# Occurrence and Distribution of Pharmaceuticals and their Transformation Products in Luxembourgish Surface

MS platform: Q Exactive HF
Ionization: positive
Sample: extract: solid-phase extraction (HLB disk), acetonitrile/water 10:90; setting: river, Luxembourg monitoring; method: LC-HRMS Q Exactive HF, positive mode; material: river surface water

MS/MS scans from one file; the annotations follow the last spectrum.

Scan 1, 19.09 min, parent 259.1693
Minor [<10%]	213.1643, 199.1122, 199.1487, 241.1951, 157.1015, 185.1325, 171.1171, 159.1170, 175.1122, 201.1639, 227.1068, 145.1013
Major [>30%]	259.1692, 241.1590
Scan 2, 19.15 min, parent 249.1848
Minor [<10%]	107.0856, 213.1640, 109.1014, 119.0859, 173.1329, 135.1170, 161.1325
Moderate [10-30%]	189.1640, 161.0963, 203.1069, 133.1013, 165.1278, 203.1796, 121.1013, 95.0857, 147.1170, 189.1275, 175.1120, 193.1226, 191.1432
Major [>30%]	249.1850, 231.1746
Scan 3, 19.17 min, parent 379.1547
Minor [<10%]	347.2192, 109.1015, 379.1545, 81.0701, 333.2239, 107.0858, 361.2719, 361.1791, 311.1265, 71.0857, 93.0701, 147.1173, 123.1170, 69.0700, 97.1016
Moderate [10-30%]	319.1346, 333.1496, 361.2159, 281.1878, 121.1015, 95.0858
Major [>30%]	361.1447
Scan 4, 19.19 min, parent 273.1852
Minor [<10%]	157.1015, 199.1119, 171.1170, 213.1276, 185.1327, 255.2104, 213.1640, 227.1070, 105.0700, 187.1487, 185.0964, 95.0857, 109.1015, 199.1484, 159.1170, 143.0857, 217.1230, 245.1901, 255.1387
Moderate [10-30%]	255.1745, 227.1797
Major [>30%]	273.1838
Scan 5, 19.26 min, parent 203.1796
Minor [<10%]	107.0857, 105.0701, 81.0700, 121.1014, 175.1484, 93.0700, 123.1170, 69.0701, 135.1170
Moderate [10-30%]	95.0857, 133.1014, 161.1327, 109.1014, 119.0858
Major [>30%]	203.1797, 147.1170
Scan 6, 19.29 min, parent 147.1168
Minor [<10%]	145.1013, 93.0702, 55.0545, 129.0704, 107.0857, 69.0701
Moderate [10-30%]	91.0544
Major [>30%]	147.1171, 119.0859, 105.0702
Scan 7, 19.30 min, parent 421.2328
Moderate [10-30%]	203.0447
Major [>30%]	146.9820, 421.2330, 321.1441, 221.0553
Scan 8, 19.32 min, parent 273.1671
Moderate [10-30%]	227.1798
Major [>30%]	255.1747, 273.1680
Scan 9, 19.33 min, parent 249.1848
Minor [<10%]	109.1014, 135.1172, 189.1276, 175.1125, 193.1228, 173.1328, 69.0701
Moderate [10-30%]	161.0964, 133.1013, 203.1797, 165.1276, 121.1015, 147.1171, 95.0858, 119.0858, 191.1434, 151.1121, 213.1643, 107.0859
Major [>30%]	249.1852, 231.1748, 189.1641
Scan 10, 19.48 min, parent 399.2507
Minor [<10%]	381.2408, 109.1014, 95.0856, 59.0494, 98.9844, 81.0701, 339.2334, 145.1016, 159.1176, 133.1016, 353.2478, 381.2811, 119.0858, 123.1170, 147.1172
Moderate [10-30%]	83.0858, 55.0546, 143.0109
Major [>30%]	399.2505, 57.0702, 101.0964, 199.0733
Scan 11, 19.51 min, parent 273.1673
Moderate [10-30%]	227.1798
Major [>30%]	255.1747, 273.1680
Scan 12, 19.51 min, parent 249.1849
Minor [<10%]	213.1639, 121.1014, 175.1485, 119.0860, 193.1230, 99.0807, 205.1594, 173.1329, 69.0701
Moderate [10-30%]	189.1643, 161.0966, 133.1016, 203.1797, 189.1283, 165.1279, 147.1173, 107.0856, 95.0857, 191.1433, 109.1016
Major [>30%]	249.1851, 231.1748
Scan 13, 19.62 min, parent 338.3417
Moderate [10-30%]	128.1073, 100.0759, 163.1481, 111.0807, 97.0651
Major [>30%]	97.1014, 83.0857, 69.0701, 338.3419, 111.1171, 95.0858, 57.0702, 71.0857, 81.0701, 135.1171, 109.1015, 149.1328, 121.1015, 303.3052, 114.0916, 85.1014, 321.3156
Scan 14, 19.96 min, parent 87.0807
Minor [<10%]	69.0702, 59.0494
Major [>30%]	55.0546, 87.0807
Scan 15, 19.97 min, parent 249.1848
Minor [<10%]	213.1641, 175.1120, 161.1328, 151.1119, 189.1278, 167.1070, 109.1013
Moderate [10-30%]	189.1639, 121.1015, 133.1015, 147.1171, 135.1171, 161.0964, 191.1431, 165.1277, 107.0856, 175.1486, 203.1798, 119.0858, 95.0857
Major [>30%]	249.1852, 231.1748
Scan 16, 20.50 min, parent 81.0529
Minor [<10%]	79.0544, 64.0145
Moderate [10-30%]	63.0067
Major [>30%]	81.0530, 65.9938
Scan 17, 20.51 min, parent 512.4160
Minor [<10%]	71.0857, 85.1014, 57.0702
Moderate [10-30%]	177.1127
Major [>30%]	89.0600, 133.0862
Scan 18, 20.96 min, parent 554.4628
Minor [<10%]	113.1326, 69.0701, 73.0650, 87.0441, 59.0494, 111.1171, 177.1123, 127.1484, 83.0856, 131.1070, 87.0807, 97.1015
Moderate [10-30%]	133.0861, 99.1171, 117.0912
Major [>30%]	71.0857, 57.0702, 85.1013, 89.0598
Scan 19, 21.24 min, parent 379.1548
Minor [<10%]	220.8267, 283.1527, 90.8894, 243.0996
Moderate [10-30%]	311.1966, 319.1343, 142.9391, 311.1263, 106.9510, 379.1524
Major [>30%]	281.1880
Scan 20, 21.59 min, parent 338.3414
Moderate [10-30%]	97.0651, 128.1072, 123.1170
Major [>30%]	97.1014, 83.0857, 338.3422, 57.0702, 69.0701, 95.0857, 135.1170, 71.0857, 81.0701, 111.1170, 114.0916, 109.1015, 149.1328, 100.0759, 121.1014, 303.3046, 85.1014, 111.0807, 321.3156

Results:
1 (259.1693): Ion formula C17H23O2+; adduct and structure open.
2 (249.1848): Assigned ions: 231.1746 C16H23O+, 189.1640 C14H21+, 161.0963 C11H13O+, 133.1013 C10H13+. Likely formula C16H24O2 ([M+H]+, ion C16H25O2+). (p = 0.78)
3 (379.1547): Level 4: C23H23O5+.
4 (273.1852): Ion formula C18H25O2+; adduct and structure open. (p = 1.00)
5 (203.1796): Assigned ions: 147.1170 C11H15+, 133.1014 C10H13+, 95.0857 C7H11+. Ion formula C15H23+; adduct and structure open. (p = 1.00)
6 (147.1168): Fragment formulas: 119.0859 C9H11+, 105.0702 C8H9+, 93.0702 C7H9+, 91.0544 C7H7+. Ion formula C11H15+; adduct and structure open. (p = 1.00) Co-elutes with 5, which gives this ion as a fragment: possibly formed in the source.
7 (421.2328): Likely formula C18H39O7P ([M+Na]+, ion C18H39NaO7P+).
Possible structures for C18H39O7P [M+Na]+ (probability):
Tri(butoxyethyl)phosphate, CCCCOCCOP(=O)(OCCOCCCC)OCCOCCCC: 0.17
not listed: 0.83
8 (273.1671): No annotation.
9 (249.1848): Assigned ions: 231.1748 C16H23O+, 189.1641 C14H21+. Ion formula C16H25O2+; adduct and structure open. (p = 1.00)
10 (399.2507): Level 3: C18H39O7P | [M+H]+ | Tri(butoxyethyl)phosphate or isomer | CCCCOCCOP(=O)(OCCOCCCC)OCCOCCCC
11 (273.1673): Not annotated.
12 (249.1849): Likely formula C16H24O2 ([M+H]+, ion C16H25O2+). (p = 0.79)
13 (338.3417): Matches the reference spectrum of FA 22:1 amide: C22H43NO, ion [M+H]+.
14 (87.0807): Likely formula C5H10O ([M+H]+, ion C5H11O+).
Possible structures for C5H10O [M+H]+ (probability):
Pentanal, CCCCC=O: 0.06
2-Pentanone, CCCC(C)=O: 0.05
Isovaleraldehyde, CC(C)CC=O: 0.05
not listed: 0.84
15 (249.1848): Likely formula C16H24O2 ([M+H]+, ion C16H25O2+).
16 (81.0529): Not annotated.
17 (512.4160): Fragments: 177.1127 C8H17O4+, 133.0862 C6H13O3+, 89.0600 C4H9O2+. Likely formula C26H54O8 ([M+NH4]+, ion C26H58NO8+). (p = 0.94).
Possible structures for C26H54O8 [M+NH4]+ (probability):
Dodecylheptaglycol, CCCCCCCCCCCCOCCOCCOCCOCCOCCOCCOCCO: 0.32
CCCCCCCCCCC(C)OCCOCCOCCOCCOCCOCCOCCO (in silico): 0.04
not listed: 0.64
18 (554.4628): Likely formula C29H60O8 ([M+NH4]+, ion C29H64NO8+). Class: Organooxygen compounds.
Possible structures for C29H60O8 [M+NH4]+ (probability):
CCCCCCCCCCCCOCC(C)OCC(C)OCC(C)OCCOCCOCCOCCO: 0.24
CCCCCCCCCCCCCOCC(C)OCC(C)OCCOCCOCCOCCOCCO: 0.08
CCCCCCCCCCCCCCOCC(C)OCCOCCOCCOCCOCCOCCO: 0.06
CCCCCCCCCCCCCCCOCCOCCOCCOCCOCCOCCOCCO: 0.06
CCCCCCCCCCCOCC(C)OCC(C)OCC(C)OCC(C)OCCOCCOCCO (in silico): 0.04
not listed: 0.52
19 (379.1548): No confident match or formula.
20 (338.3414): Lipid FA 22:1 amide (C22H43NO, [M+H]+), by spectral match.
